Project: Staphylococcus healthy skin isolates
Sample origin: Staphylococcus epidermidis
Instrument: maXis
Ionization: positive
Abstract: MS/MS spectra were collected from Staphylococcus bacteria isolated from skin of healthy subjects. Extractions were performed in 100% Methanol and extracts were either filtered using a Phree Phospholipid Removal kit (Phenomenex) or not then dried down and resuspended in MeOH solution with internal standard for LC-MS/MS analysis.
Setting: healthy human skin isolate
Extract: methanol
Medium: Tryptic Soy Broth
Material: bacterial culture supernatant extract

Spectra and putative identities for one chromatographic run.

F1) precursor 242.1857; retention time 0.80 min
113.109(8) 132.103(8) 141.103(27) [C7H13N2O+] 169.095(14) 197.125(19)
197.165(57) [C11H21N2O+] 215.142(7) 225.159(363) [C12H21N2O2+] 226.163(38) 242.185(999) [C12H24N3O2+ precursor]
ID: Ion C12H24N3O2+, likely [M+H]+ of C12H23N3O2; structure open.
Possible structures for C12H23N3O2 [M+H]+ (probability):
3-(4-aminobutyl)-6-(2-methylpropyl)piperazine-2,5-dione, CC(C)CC1NC(=O)C(CCCCN)NC1=O 40%
3-(4-aminobutyl)-6-[(2S)-butan-2-yl]piperazine-2,5-dione, CCC(C)C1NC(=O)C(CCCCN)NC1=O (in silico) 10%
not listed 50%

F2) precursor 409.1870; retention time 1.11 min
146.057(36) 159.093(21) 170.057(22) 188.070(945) [C11H10NO2+] 189.073(112)
205.097(999) [C11H13N2O2+] 206.100(119)
ID: Composition C22H25N4O4+; not identified further. Likely class: Indoles and derivatives.

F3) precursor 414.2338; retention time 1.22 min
116.070(21) 147.077(59) [C5H11N2O3+] 187.108(21) 188.067(42) [C6H10N3O4+] 205.097(74) [C11H13N2O2+]
227.105(39) 244.129(999) [C10H18N3O4+] 245.129(157) 414.235(116) [C18H32N5O6+ precursor]
ID: Ion C18H32N5O6+, likely [M+H]+ of C18H31N5O6; structure open. Likely class: Polypeptides.
Possible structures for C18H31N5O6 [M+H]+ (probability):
CC(N)C(=O)NC(C(=O)N1CCCC1C(=O)NC(CCC(N)=O)C(=O)O)C(C)C (in silico) 6%
CCC(C)C(NC(=O)CN)C(=O)N1CCCC1C(=O)NC(CCC(N)=O)C(=O)O (in silico) 6%
CC(C)CC(NC(=O)CN)C(=O)N1CCCC1C(=O)NC(CCC(N)=O)C(=O)O (in silico) 4%
not listed 84%

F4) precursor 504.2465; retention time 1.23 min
147.077(46) [C5H11N2O3+] 181.061(34) 183.082(36) 187.110(235) 188.071(67) [C11H10NO2+]
205.099(84) 213.086(43) [C9H13N2O4+] 227.097(96) [C5H15N4O6+] 233.128(113) [C13H17N2O2+] 243.101(51) [C15H15O3+]
244.129(999) [C10H18N3O4+] 245.133(175) 261.140(39) 299.165(55) [C19H23O3+] 315.142(41)
344.178(72) 345.181(60) [C19H25N2O4+] 357.182(44) [C20H25N2O4+] 358.163(33) 407.197(33)
470.213(49) 486.224(47) 488.221(39) 501.216(36) 501.277(85)
502.262(106) 502.301(122) 504.248(620) [C24H34N5O7+ precursor]
ID: Ion C24H34N5O7+, likely [M+H]+ of C24H33N5O7; structure open.
Possible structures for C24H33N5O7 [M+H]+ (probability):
NC(=O)CCC(NC(=O)C1CCCN1C(=O)C(Cc1ccc(O)cc1)NC(=O)C1CCCN1)C(=O)O (in silico) 16%
NC(=O)CCC(NC(=O)C1CCCN1C(=O)C1CCCN1C(=O)C(N)Cc1ccc(O)cc1)C(=O)O (in silico) 3%
not listed 81%

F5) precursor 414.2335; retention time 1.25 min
147.078(54) [C5H11N2O3+] 188.063(23) 203.101(55) 205.093(40) [C6H13N4O4+] 227.098(35)
244.128(999) [C10H18N3O4+] 245.129(102) 268.170(33) 414.237(165) [C18H32N5O6+ precursor]
ID: Ion C18H32N5O6+, likely [M+H]+ of C18H31N5O6; structure open. Likely class: Polypeptides.
Possible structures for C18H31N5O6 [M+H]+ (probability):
CC(N)C(=O)NC(C(=O)N1CCCC1C(=O)NC(CCC(N)=O)C(=O)O)C(C)C (in silico) 6%
CCC(C)C(NC(=O)CN)C(=O)N1CCCC1C(=O)NC(CCC(N)=O)C(=O)O (in silico) 6%
CC(C)CC(NC(=O)CN)C(=O)N1CCCC1C(=O)NC(CCC(N)=O)C(=O)O (in silico) 4%
not listed 84%

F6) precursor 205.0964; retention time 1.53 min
120.070(21) 132.080(26) [C9H10N+] 143.070(22) 144.077(31) 146.061(114) [C9H8NO+]
155.091(29) 159.094(52) 160.076(33) 170.061(23) [C11H8NO+] 188.069(999) [C11H10NO2+]
189.053(35) 189.072(63) 205.096(189) [C11H13N2O2+ precursor]
ID: [M+H]+ of Tryptophan (C11H12N2O2); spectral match. c1ccc2c(CC(N)C(=O)O)c[nH]c2c1 Ambiguous: O=C(O)CNCc1c[nH]c2ccccc12 fits too. Class: Indoles and derivatives.

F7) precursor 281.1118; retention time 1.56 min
102.056(45) [C4H8NO2+] 106.051(163) [C3H8NO3+] 120.080(386) [C8H10N+] 127.109(48) 129.096(52)
132.095(49) 134.045(52) [C4H8NO4+] 149.060(54) [C9H9O2+] 158.059(53) [C10H8NO+] 166.058(51)
166.086(659) [C9H12NO2+] 167.084(43) 173.124(54) 176.056(108) [C6H10NO5+] 182.061(40) [C12H8NO+]
185.160(77) 196.118(51) 199.087(41) [C12H11N2O+] 214.101(54) 215.139(40)
235.107(611) [C12H15N2O3+] 236.092(105) [C12H14NO4+] 244.018(42) 251.145(87) 258.141(57)
262.167(50) 279.140(66) 281.114(999) [C13H17N2O5+ precursor]
ID: Ion C13H17N2O5+, likely [M+H]+ of C13H16N2O5; structure open. Likely class: Carboxylic acids and derivatives.
Possible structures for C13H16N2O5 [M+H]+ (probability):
Asp-Phe, NC(CC(=O)O)C(=O)NC(Cc1ccccc1)C(=O)O 26%
beta-aspartyl-phenylalanine, NC(CC(=O)NC(Cc1ccccc1)C(=O)O)C(=O)O 14%
H-phe-asp-oh, NC(Cc1ccccc1)C(=O)NC(CC(=O)O)C(=O)O 5%
not listed 55%

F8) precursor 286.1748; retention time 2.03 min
86.096(32) 106.052(39) 116.070(999) [C5H10NO2+] 117.076(27) 118.084(22)
129.101(54) [C6H13N2O+] 132.100(49) 143.117(201) [C7H15N2O+] 157.099(39) 171.113(216) [C8H15N2O2+]
172.112(25) 245.129(32) 286.176(126) [C13H24N3O4+ precursor]
ID: Ion C13H24N3O4+, likely [M+H]+ of C13H23N3O4; structure open.
Possible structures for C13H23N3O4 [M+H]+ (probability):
Ala-Val-Pro, CC(N)C(=O)NC(C(=O)N1CCCC1C(=O)O)C(C)C 5%
CC(C)CC(N)C(=O)NCC(=O)N1CCCC1C(=O)O 5%
Gly-Leu-Pro, CC(C)CC(NC(=O)CN)C(=O)N1CCCC1C(=O)O 4%
not listed 86%

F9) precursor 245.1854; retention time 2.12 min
84.038(8) 86.096(364) [C5H12N+] 87.093(14) 120.080(15) [C8H10N+] 126.043(9)
130.051(22) [C5H8NO3+] 130.086(13) 132.101(17) [C6H14NO2+] 175.115(9) 181.098(8)
198.122(24) 199.185(22) 200.183(9) 213.125(7) 217.112(12)
217.131(18) 226.126(49) 245.185(999) [C12H25N2O3+ precursor]
ID: Ion C12H25N2O3+, likely [M+H]+ of C12H24N2O3; structure open. Likely class: Carboxylic acids and derivatives.

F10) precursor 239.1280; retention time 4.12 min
105.034(239) [C7H5O+] 106.034(48) 117.070(49) [C9H9+] 117.089(187) [C6H13O2+] 163.030(39)
163.075(999) [C10H11O2+] 164.078(154) 165.085(43)
ID: Ion C13H19O4+, likely [M+H]+ of C13H18O4; structure open. Likely class: Benzene and substituted derivatives.
Possible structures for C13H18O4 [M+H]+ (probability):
1-(2-hydroxypropoxy)propan-2-yl benzoate, CC(O)COCC(C)OC(=O)c1ccccc1 30%
3-(3-hydroxypropoxy)propyl benzoate, O=C(OCCCOCCCO)c1ccccc1 12%
2-(2-hydroxypropoxy)propyl benzoate, CC(O)COC(C)COC(=O)c1ccccc1 6%
1-(1-hydroxypropan-2-yloxy)propan-2-yl benzoate, CC(CO)OCC(C)OC(=O)c1ccccc1 6%
2-(1-hydroxypropan-2-yloxy)propyl benzoate, CC(CO)OC(C)COC(=O)c1ccccc1 3%
not listed 43%

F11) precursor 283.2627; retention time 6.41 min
85.102(245) [C6H13+] 99.114(139) 109.100(210) [C8H13+] 121.099(310) 125.090(114)
135.118(235) [C10H15+] 139.111(355) [C9H15O+] 143.098(362) 149.134(298) [C11H17+] 151.145(143)
153.127(196) [C10H17O+] 163.141(313) 169.157(123) [C11H21O+] 169.195(127) [C12H25+] 171.132(168)
177.118(112) 181.155(112) 191.174(194) 197.183(157) 223.258(121)
227.199(208) [C14H27O2+] 242.220(114) 247.240(535) [C18H31+] 248.248(217) 265.251(999) [C18H33O+]
266.248(325) 267.262(184) 283.259(447)
ID: Composition C18H35O2+; not identified further.
